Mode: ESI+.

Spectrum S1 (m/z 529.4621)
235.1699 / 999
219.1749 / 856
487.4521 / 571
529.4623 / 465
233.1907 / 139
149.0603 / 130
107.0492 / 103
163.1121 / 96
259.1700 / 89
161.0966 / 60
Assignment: Best ion formula, uncertain: C35H61O3+. Estimated probability 0.69. Observed at 1253 s.
Ranked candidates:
  CCCCCCCCCCCCCCCCCCOC(=O)CC(O)c1cc(C(C)(C)C)c(O)c(C(C)(C)C)c1 as [M+H-H2O]+, p=30%
  CCCCCCCCCCCCCCCCCCOC(=O)C=Cc1cc(C(C)(C)C)c(O)c(C(C)(C)C)c1 as [M+H]+, p=12%
  something else, p=58%
Assigned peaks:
  m/z 107.0492 C7H7O+
  m/z 149.0603 C9H9O2+
  m/z 161.0966 C11H13O+
  m/z 163.1121 C11H15O+
  m/z 219.1749 C15H23O+
  m/z 233.1907 C16H25O+
  m/z 235.1699 C15H23O2+
  m/z 259.1700 C17H23O2+
  m/z 487.4521 C33H59O2+ (C2H2O lost)
  m/z 529.4623 C35H61O3+ precursor

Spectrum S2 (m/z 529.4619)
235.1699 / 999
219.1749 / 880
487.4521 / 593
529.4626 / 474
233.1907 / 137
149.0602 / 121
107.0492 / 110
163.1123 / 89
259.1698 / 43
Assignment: Best ion formula, uncertain: C35H61O3+. Estimated probability 0.66. Observed at 1287 s.
Ranked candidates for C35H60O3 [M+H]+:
  CCCCCCCCCCCCCCCCCCOC(=O)C=Cc1cc(C(C)(C)C)c(O)c(C(C)(C)C)c1, p=12%
  something else, p=88%
Assigned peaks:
  m/z 107.0492 C7H7O+
  m/z 149.0602 C9H9O2+
  m/z 163.1123 C11H15O+
  m/z 219.1749 C15H23O+
  m/z 233.1907 C16H25O+
  m/z 235.1699 C15H23O2+
  m/z 259.1698 C17H23O2+
  m/z 487.4521 C33H59O2+ (C2H2O lost)
  m/z 529.4626 C35H61O3+ precursor

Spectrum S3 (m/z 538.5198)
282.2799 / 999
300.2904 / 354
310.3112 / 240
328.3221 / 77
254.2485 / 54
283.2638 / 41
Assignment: C34H68NO3+; most likely C34H67NO3 as [M+H]+. No structure assigned. Likely class: Fatty Acyls. Estimated probability 0.98. Observed at 1327 s.
Ranked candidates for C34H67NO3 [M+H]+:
  2-(hexadecanoylamino)ethyl hexadecanoate, CCCCCCCCCCCCCCCC(=O)NCCOC(=O)CCCCCCCCCCCCCCC, p=25%
  N-hexadecanoyl-N-(2-hydroxyethyl)hexadecanamide, CCCCCCCCCCCCCCCC(=O)N(CCO)C(=O)CCCCCCCCCCCCCCC, p=6%
  something else, p=69%
Assigned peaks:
  m/z 254.2485 C16H32NO+
  m/z 282.2799 C18H36NO+
  m/z 283.2638 C18H35O2+
  m/z 300.2904 C18H38NO2+
  m/z 310.3112 C20H40NO+
  m/z 328.3221 C20H42NO2+

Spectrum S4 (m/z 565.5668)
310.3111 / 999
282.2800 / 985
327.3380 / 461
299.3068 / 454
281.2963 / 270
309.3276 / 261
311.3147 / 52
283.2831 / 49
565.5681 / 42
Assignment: The ion is C36H73N2O2+. Likely class: Fatty Acyls. Estimated probability 1.00. Observed at 1360 s.
Assigned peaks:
  m/z 281.2963 C18H37N2+
  m/z 282.2800 C18H36NO+
  m/z 299.3068 C18H39N2O+
  m/z 309.3276 C20H41N2+
  m/z 310.3111 C20H40NO+
  m/z 327.3380 C20H43N2O+
  m/z 565.5681 C36H73N2O2+ precursor

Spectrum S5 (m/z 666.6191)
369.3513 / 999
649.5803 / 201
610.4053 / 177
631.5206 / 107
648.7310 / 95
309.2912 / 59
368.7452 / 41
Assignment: The ion is C45H80NO2+. Likely class: Steroids and steroid derivatives. Estimated probability 1.00. Observed at 1706 s.
Assigned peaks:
  m/z 369.3513 C27H45+

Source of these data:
MS platform: LTQ Velos ETD
Preparation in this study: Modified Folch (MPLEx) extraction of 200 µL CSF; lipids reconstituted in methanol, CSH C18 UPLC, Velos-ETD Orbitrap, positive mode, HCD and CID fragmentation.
Run type: pooled QC
Method: lipidomics LC-MS/MS positive mode
Title: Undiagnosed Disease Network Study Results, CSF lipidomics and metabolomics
